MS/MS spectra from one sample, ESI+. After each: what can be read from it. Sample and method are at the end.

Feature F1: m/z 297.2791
57.0704 (19%) <C4H9+>, 69.0702 (10%) <C5H9+>, 71.0859 (12%) <C5H11+>, 81.0702 (12%) <C6H9+>, 83.0857 (6%) <C6H11+>, 85.1013 (7%) <C6H13+>, 95.0857 (13%) <C7H11+>, 97.1012 (7%) <C7H13+>, 109.1015 (6%) <C8H13+>, 297.2788 (100%) <C19H37O2+ (precursor)>
Result: The ion is C19H37O2+. RT 7.3 min.

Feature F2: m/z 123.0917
72.9374 (1%), 82.0653 (3%) <C5H8N+ loss of C2H3N>, 90.9479 (1%), 123.0917 (100%) <C7H11N2+ (precursor)>
Result: The ion is C7H11N2+. RT 11.8 min.

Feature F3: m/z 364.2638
86.0601 (100%) <C4H8NO+>, 98.0600 (6%) <C5H8NO+>, 119.0855 (27%) <C9H11+>, 145.1012 (9%) <C11H13+>, 159.1167 (20%) <C12H15+>, 173.1324 (16%) <C13H17+>, 197.9183 (3%), 207.9871 (3%), 364.2633 (35%) <C25H34NO+ (precursor)>
Result: The ion is C25H34NO+. RT 7.3 min.

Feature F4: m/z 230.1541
86.0602 (63%) <C4H8NO+>, 117.0699 (14%) <C9H9+>, 119.0857 (27%) <C9H11+>, 145.1013 (100%) <C11H13+ loss of C4H7NO>, 148.0874 (4%)
Result: The ion is C15H20NO+. RT 7.4 min.

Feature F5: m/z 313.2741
57.0340 (16%) <C3H5O+>, 57.0704 (48%) <C4H9+>, 71.0858 (41%) <C5H11+>, 81.0700 (18%) <C6H9+>, 83.0857 (20%) <C6H11+>, 85.1013 (23%) <C6H13+>, 95.0856 (18%) <C7H11+>, 109.1012 (11%) <C8H13+>, 145.8172 (7%), 313.2737 (100%) <C19H37O3+ (precursor)>
Result: The ion is C19H37O3+. Likely class: Glycerolipids. RT 6.7 min.

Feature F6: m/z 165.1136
59.0609 (8%) <C2H7N2+>, 66.0342 (7%) <C4H4N+ loss of C4H9N3>, 83.0606 (50%) <C4H7N2+ loss of C4H6N2>, 107.0604 (89%) <C6H7N2+ loss of C2H6N2>, 124.0870 (47%) <C6H10N3+ loss of C2H3N>, 148.0870 (100%) <C8H10N3+ loss of NH3>, 165.1137 (81%) <C8H13N4+ (precursor)>
Result: The ion is C8H13N4+. RT 11.8 min.

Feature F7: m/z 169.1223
55.0548 (12%) <C4H7+>, 57.0704 (16%) <C4H9+>, 67.0547 (10%) <C5H7+>, 68.9975 (7%) <C3HO2+>, 71.0131 (67%) <C3H3O2+ loss of C7H14>, 81.0701 (25%) <C6H9+ loss of C4H8O2>, 99.0440 (16%) <C5H7O2+ loss of C5H10>, 113.0599 (30%) <C6H9O2+ loss of C4H8>, 127.0753 (10%) <C7H11O2+ loss of C3H6>, 169.1224 (100%) <C10H17O2+ (precursor)>
Result: The ion is C10H17O2+. RT 6.6 min.

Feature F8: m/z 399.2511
55.0548 (35%) <C4H7+>, 57.0704 (100%) <C4H9+>, 59.0497 (11%) <C3H7O+>, 83.0858 (35%) <C6H11+>, 98.9843 (16%) <H4O4P+>, 101.0962 (52%) <C6H13O+>, 124.9994 (6%) <C2H6O4P+>, 143.0107 (20%) <C2H8O5P+>, 199.0729 (100%) <C6H16O5P+>, 299.1618 (33%) <C12H28O6P+>
Result: [M+H]+ of C18H39O7P: Tri(butoxyethyl)phosphate, CCCCOCCOP(=O)(OCCOCCCC)OCCOCCCC. Likely class: Organic phosphoric acids and derivatives. RT 6.5 min.
Possible structures for C18H39O7P [M+H]+ (probability): Tri(butoxyethyl)phosphate, CCCCOCCOP(=O)(OCCOCCCC)OCCOCCCC 0.97 | other 0.03

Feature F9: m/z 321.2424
91.0542 (4%), 94.9753 (4%), 123.0804 (8%) <C8H11O+>, 151.1119 (100%) <C10H15O+>, 179.1430 (19%) <C12H19O+>, 197.9065 (4%), 233.2241 (5%), 303.2314 (9%) <C20H31O2+ loss of H2O>, 321.2425 (90%) <C20H33O3+ (precursor)>
Result: The ion is C20H33O3+. RT 6.4 min.

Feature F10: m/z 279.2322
67.0546 (30%) <C5H7+>, 69.0703 (7%) <C5H9+>, 71.0858 (10%) <C5H11+>, 81.0701 (73%) <C6H9+>, 95.0856 (100%) <C7H11+>, 99.0806 (9%) <C6H11O+>, 109.1013 (39%) <C8H13+>, 123.1170 (15%) <C9H15+>, 149.0235 (11%), 279.2319 (28%) <C18H31O2+ (precursor)>
Result: The ion is C18H31O2+. Likely class: Fatty Acyls. RT 6.8 min.

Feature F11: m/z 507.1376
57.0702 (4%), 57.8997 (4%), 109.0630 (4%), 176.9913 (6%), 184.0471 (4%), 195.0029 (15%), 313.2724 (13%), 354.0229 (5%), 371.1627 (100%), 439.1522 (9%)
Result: No annotation. RT 6.3 min.

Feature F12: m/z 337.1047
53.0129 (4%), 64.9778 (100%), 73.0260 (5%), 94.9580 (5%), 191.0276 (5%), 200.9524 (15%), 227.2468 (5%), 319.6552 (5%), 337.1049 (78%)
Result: Unassigned. RT 8.9 min.

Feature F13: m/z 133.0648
79.0545 (16%) <C6H7+ loss of C3H2O>, 103.0544 (8%) <C8H7+ loss of CH2O>, 105.0700 (71%) <C8H9+ loss of CO>, 123.0806 (26%), 133.0648 (100%) <C9H9O+ (precursor)>
Result: The ion is C9H9O+. Likely class: Benzene and substituted derivatives. RT 6.3 min.

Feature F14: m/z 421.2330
105.8877 (2%), 141.0885 (3%) <C6H14NaO2+>, 146.9819 (45%) <C2H5NaO4P+>, 157.0487 (1%), 203.0445 (9%) <C6H13NaO4P+>, 221.0549 (13%) <C6H15NaO5P+>, 321.1440 (35%) <C12H27NaO6P+>, 421.2329 (100%) <C18H39NaO7P+ (precursor)>
Result: C18H39NaO7P+; most likely C18H39O7P as [M+Na]+. No structure assigned. Likely class: Organic phosphoric acids and derivatives. RT 6.6 min.
Possible structures for C18H39O7P [M+Na]+ (probability): Tri(butoxyethyl)phosphate, CCCCOCCOP(=O)(OCCOCCCC)OCCOCCCC 0.17 | other 0.83

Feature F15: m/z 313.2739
57.0340 (14%) <C3H5O+>, 57.0704 (61%) <C4H9+>, 69.0701 (13%) <C5H9+>, 71.0859 (63%) <C5H11+>, 81.0701 (15%) <C6H9+>, 83.0857 (16%) <C6H11+>, 85.1014 (27%) <C6H13+>, 95.0856 (32%) <C7H11+>, 109.1015 (14%) <C8H13+>, 313.2743 (100%) <C19H37O3+ (precursor)>
Result: The ion is C19H37O3+. Likely class: Glycerolipids. RT 7.8 min.

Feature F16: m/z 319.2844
57.0704 (26%) <C4H9+>, 71.0859 (27%) <C5H11+>, 85.1013 (14%) <C6H13+>, 89.0599 (100%), 133.0861 (14%), 151.0963 (19%) <C6H15O4+>, 236.9985 (8%)
Result: Putatively Triethylene Glycol Monododecyl Ether (C18H38O4, [M+H]+): O(CCOCCO)CCOCCCCCCCCCCCC The spectrum does not place double bonds or branches. RT 7.2 min.

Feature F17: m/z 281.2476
69.0703 (59%) <C5H9+>, 83.0856 (43%) <C6H11+>, 87.0441 (38%) <C4H7O2+>, 107.0855 (57%) <C8H11+>, 109.1012 (43%) <C8H13+>, 113.0597 (55%) <C6H9O2+>, 127.0754 (55%) <C7H11O2+>, 163.1482 (37%) <C12H19+>, 237.2215 (62%) <C16H29O+ loss of C2H4O>, 281.2477 (100%) <C18H33O2+ (precursor)>
Result: The ion is C18H33O2+. RT 6.2 min.

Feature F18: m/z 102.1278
57.0704 (3%) <C4H9+ loss of C2H7N>, 58.0656 (4%) <C3H8N+ loss of C3H8>, 59.0609 (3%), 60.0582 (1%), 60.0642 (3%), 60.0813 (16%) <C3H10N+ loss of C3H6>, 72.0812 (2%) <C4H10N+ loss of C2H6>, 74.0967 (10%) <C4H12N+ loss of C2H4>, 102.1278 (100%) <C6H16N+ (precursor)>
Result: The ion is C6H16N+. Likely class: Organonitrogen compounds. RT 11.8 min.

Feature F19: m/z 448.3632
69.0703 (24%) <C5H9+>, 89.0598 (52%), 107.0856 (58%) <C8H11+>, 109.1013 (34%) <C8H13+>, 121.1012 (57%) <C9H13+>, 133.0860 (30%), 135.1168 (29%) <C10H15+>, 163.1481 (56%) <C12H19+>, 195.1227 (100%) <C8H19O5+>, 219.2108 (33%) <C16H27+>
Result: C24H50NO6+; most likely C24H46O6 as [M+NH4]+. No structure assigned. RT 6.2 min.

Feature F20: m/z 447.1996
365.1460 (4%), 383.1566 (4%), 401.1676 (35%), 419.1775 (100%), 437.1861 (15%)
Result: Not annotated. RT 6.3 min.

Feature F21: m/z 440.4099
62.0605 (16%) <C2H8NO+>, 84.0807 (5%) <C5H10N+>, 85.0651 (7%) <C5H9O+>, 101.8718 (5%), 102.0912 (16%) <C5H12NO+>, 179.2076 (5%), 283.2635 (44%) <C18H35O2+>, 300.2909 (6%) <C18H38NO2+>, 340.3215 (64%) <C21H42NO2+>, 440.4097 (100%) <C27H54NO3+ (precursor)>
Result: C27H54NO3+; most likely C27H53NO3 as [M+H]+. No structure assigned. Likely class: Fatty Acyls. RT 7.3 min.
Possible structures for C27H53NO3 [M+H]+ (probability): CCCCCCCCCCCCCCCC(=O)OCCN1C(C)(C)CC(O)CC1(C)C (in silico) 0.20 | other 0.80

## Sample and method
Source given for the study: environmental samples
Instrument: Q Exactive
Sample: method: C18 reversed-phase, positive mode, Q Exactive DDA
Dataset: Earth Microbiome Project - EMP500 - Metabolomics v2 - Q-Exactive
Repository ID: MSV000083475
